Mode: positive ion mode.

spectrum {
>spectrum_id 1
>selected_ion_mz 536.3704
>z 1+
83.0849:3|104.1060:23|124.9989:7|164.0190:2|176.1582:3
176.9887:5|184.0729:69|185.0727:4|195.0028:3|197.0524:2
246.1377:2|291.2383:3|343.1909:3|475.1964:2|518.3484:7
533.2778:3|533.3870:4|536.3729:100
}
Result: lysophosphatidylcholine; LPC 19:1; C27H54NO7P; [M+H]+. tR 7.9 min.
Peak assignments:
  m/z 536.3729 C27H55NO7P+ (precursor)
  m/z 184.0729 C5H15NO4P+
  m/z 124.9989 C2H6O4P+
  m/z 104.1060 C5H14NO+

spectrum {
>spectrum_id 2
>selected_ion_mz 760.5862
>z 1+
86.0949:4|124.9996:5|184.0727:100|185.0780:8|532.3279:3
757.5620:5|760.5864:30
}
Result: Level 3: PC 34:1 | C42H82NO8P | [M+H]+. tR 7.7 min.
Peak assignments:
  m/z 760.5864 C42H83NO8P+ (precursor)
  m/z 184.0727 C5H15NO4P+
  m/z 124.9996 C2H6O4P+

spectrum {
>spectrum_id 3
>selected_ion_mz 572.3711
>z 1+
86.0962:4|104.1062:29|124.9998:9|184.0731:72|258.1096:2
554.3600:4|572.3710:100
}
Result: Fragments are those of a lysophosphatidylcholine. Mass fits LPC 22:4, C30H54NO7P, as [M+H]+. tR 7.7 min.
Peak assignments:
  m/z 572.3710 C30H55NO7P+ (precursor)
  m/z 554.3600 C30H53NO6P+ (loss of H2O)
  m/z 184.0731 C5H15NO4P+
  m/z 124.9998 C2H6O4P+
  m/z 104.1062 C5H14NO+
  m/z 86.0962 C5H12N+

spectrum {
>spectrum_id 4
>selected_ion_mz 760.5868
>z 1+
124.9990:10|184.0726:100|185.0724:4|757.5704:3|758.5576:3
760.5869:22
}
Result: phosphatidylcholine; PC 34:1; C42H82NO8P; [M+H]+. tR 7.7 min.
Peak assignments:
  m/z 760.5869 C42H83NO8P+ (precursor)
  m/z 184.0726 C5H15NO4P+
  m/z 124.9990 C2H6O4P+

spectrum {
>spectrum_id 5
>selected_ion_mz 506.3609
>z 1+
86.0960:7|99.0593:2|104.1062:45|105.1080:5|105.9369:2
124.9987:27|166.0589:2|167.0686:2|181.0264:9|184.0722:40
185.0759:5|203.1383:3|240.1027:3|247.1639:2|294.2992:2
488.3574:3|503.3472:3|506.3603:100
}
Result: [M+H]+ of LPC O-18:2, C26H52NO6P. Estimated probability 0.92. tR 7.8 min.
Peak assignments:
  m/z 506.3603 C26H53NO6P+ (precursor)
  m/z 184.0722 C5H15NO4P+
  m/z 181.0264 C5H10O5P+
  m/z 124.9987 C2H6O4P+
  m/z 104.1062 C5H14NO+
  m/z 86.0960 C5H12N+

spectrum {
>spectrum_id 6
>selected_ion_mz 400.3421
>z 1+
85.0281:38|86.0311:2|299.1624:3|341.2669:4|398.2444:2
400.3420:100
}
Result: [M+H]+ of CAR 16:0, C23H45NO4 (rule-based lipid annotation). tR 7.7 min.
Peak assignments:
  m/z 400.3420 C23H46NO4+ (precursor)
  m/z 341.2669 C20H37O4+ (loss of C3H9N)
  m/z 85.0281 C4H5O2+

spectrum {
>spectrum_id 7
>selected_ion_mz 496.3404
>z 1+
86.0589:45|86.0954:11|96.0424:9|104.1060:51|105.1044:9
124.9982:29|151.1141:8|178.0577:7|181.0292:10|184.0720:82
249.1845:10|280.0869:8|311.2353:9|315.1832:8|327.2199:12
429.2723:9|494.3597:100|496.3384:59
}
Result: Lipid: LPC 16:0 (C24H50NO7P, [M+H]+). tR 7.9 min.
Peak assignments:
  m/z 496.3384 C24H51NO7P+ (precursor)
  m/z 249.1845 C16H25O2+
  m/z 184.0720 C5H15NO4P+
  m/z 104.1060 C5H14NO+
  m/z 86.0954 C5H12N+
  m/z 86.0589 C4H8NO+

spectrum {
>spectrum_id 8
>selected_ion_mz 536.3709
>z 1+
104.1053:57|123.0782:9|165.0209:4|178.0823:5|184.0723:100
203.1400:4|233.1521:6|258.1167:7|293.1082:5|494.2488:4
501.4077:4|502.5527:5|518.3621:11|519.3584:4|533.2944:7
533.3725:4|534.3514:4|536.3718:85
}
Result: Lipid: LPC 19:1 (C27H54NO7P, [M+H]+). tR 7.9 min.
Peak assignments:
  m/z 536.3718 C27H55NO7P+ (precursor)
  m/z 233.1521 C15H21O2+
  m/z 184.0723 C5H15NO4P+

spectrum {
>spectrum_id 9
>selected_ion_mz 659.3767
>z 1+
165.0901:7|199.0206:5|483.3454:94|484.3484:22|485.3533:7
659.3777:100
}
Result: Ion C35H56NaO10+, likely [M+Na]+ of C35H56O10; structure open. Estimated probability 0.94. tR 8.3 min.
Peak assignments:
  m/z 659.3777 C35H56NaO10+ (precursor)
  m/z 483.3454 C31H47O4+ (loss of C4H9NaO6)
  m/z 199.0206 C6H8NaO6+
  m/z 165.0901 C10H13O2+

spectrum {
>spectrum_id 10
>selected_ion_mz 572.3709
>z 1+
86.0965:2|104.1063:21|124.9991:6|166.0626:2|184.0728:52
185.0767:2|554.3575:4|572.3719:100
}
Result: Lipid: LPC 22:4 (C30H54NO7P, [M+H]+). Double-bond position and branching are not determined. tR 7.7 min.
Peak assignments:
  m/z 572.3719 C30H55NO7P+ (precursor)
  m/z 554.3575 C30H53NO6P+ (loss of H2O)
  m/z 184.0728 C5H15NO4P+
  m/z 124.9991 C2H6O4P+
  m/z 104.1063 C5H14NO+

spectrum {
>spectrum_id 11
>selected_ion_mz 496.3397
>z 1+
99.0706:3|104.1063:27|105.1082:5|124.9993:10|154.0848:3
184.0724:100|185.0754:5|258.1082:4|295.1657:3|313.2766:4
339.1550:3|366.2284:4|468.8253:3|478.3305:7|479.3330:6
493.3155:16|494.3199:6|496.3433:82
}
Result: Fragments are those of a lysophosphatidylcholine. Mass fits LPC 16:0, C24H50NO7P, as [M+H]+. tR 7.7 min.
Peak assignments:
  m/z 496.3433 C24H51NO7P+ (precursor)
  m/z 184.0724 C5H15NO4P+
  m/z 124.9993 C2H6O4P+
  m/z 104.1063 C5H14NO+

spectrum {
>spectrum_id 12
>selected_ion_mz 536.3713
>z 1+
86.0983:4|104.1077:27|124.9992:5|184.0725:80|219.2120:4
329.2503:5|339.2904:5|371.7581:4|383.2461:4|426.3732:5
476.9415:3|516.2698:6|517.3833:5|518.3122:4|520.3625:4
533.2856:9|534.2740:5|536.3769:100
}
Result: Lipid: LPC 19:1 (C27H54NO7P, [M+H]+). tR 8.0 min.
Peak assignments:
  m/z 184.0725 C5H15NO4P+
  m/z 124.9992 C2H6O4P+

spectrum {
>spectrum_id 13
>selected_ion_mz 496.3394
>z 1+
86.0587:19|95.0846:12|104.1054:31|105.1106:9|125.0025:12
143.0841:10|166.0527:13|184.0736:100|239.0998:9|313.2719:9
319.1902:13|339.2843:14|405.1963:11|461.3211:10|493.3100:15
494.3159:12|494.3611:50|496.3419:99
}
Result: Level 3: LPC 16:0 | C24H50NO7P | [M+H]+. tR 7.9 min.
Peak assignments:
  m/z 496.3419 C24H51NO7P+ (precursor)
  m/z 313.2719 C19H37O3+ (loss of C5H14NO4P)
  m/z 184.0736 C5H15NO4P+
  m/z 95.0846 C7H11+

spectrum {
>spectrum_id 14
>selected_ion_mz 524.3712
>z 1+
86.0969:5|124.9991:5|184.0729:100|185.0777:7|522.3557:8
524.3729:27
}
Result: [M+H]+ of LPC 18:0, C26H54NO7P (rule-based lipid annotation). tR 8.0 min.
Peak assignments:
  m/z 524.3729 C26H55NO7P+ (precursor)
  m/z 184.0729 C5H15NO4P+
  m/z 124.9991 C2H6O4P+
  m/z 86.0969 C5H12N+

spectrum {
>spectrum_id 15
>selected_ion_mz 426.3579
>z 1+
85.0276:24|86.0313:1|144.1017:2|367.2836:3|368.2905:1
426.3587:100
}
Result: C25H47NO4, seen as [M+H]+: CAR 18:1. tR 7.9 min.
Peak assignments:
  m/z 426.3587 C25H48NO4+ (precursor)
  m/z 367.2836 C22H39O4+ (loss of C3H9N)
  m/z 144.1017 C7H14NO2+
  m/z 85.0276 C4H5O2+

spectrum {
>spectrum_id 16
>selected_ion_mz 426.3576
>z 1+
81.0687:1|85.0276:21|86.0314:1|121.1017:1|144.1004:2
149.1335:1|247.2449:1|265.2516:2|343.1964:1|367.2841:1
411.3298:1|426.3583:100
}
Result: Level 3: CAR 18:1 | C25H47NO4 | [M+H]+. tR 7.9 min.
Peak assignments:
  m/z 426.3583 C25H48NO4+ (precursor)
  m/z 367.2841 C22H39O4+ (loss of C3H9N)
  m/z 265.2516 C18H33O+ (loss of C7H15NO3)
  m/z 121.1017 C9H13+
  m/z 85.0276 C4H5O2+

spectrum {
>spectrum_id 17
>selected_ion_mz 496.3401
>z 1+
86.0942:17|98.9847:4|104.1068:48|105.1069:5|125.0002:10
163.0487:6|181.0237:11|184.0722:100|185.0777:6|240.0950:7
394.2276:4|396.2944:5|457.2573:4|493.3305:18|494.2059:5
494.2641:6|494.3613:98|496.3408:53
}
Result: Lipid: LPC 16:0 (C24H50NO7P, [M+H]+). tR 7.9 min.
Peak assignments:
  m/z 496.3408 C24H51NO7P+ (precursor)
  m/z 184.0722 C5H15NO4P+
  m/z 125.0002 C2H6O4P+
  m/z 104.1068 C5H14NO+
  m/z 98.9847 H4O4P+

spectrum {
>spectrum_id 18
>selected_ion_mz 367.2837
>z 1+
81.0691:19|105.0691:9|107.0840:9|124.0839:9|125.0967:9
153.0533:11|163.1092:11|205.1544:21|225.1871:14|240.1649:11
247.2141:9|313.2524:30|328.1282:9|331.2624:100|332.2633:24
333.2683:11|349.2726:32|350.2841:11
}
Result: The ion is C22H39O4+. Estimated probability 0.99. tR 8.2 min.
Peak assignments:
  m/z 349.2726 C22H37O3+ (loss of H2O)
  m/z 331.2624 C22H35O2+ (loss of 2 H2O)
  m/z 313.2524 C22H33O+ (loss of 3 H2O)
  m/z 153.0533 C8H9O3+
  m/z 125.0967 C8H13O+
  m/z 105.0691 C8H9+
  m/z 81.0691 C6H9+

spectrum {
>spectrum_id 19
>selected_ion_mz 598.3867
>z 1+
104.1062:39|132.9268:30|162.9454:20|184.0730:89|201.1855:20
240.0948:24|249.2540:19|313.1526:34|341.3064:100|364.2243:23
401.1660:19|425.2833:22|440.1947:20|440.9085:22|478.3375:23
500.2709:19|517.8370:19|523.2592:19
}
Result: Level 3: LPC 24:5 | C32H56NO7P | [M+H]+. tR 8.0 min.
Peak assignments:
  m/z 440.1947 C22H33O7P+•
  m/z 364.2243 C17H35NO5P+
  m/z 341.3064 C24H39N+•
  m/z 184.0730 C5H15NO4P+
  m/z 104.1062 C5H14NO+

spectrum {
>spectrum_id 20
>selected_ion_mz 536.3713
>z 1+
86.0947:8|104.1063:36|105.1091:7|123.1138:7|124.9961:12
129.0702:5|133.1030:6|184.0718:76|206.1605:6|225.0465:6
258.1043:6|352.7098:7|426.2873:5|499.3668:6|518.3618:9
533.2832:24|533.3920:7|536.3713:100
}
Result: Lipid: LPC 19:1 (C27H54NO7P, [M+H]+). tR 8.0 min.
Peak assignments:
  m/z 536.3713 C27H55NO7P+ (precursor)
  m/z 184.0718 C5H15NO4P+
  m/z 129.0702 C10H9+
  m/z 104.1063 C5H14NO+

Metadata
Source: Homo sapiens
Acquired on: maXis 4G
Preparation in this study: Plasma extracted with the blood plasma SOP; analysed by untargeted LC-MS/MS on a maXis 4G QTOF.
Material: blood plasma
Clinical group: liver cirrhosis
Title: Nobel twin study blood plasma
